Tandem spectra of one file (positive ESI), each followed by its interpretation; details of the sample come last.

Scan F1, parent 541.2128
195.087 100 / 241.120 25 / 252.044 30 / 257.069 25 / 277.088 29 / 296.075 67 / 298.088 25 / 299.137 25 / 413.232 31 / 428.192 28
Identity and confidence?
Unassigned. Eluted at 2.2 min.

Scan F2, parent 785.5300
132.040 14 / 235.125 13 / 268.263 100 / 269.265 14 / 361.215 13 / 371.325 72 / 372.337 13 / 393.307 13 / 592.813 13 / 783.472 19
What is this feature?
Unknown. Eluted at 5.3 min.

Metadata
Source: Homo sapiens
Acquired on: maXis
Method: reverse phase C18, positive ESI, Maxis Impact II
Material: skin swab, lower back
Clinical group: healthy
Time: Week 10
Title: Lululemon clothes study
Tags: clothes, beauty
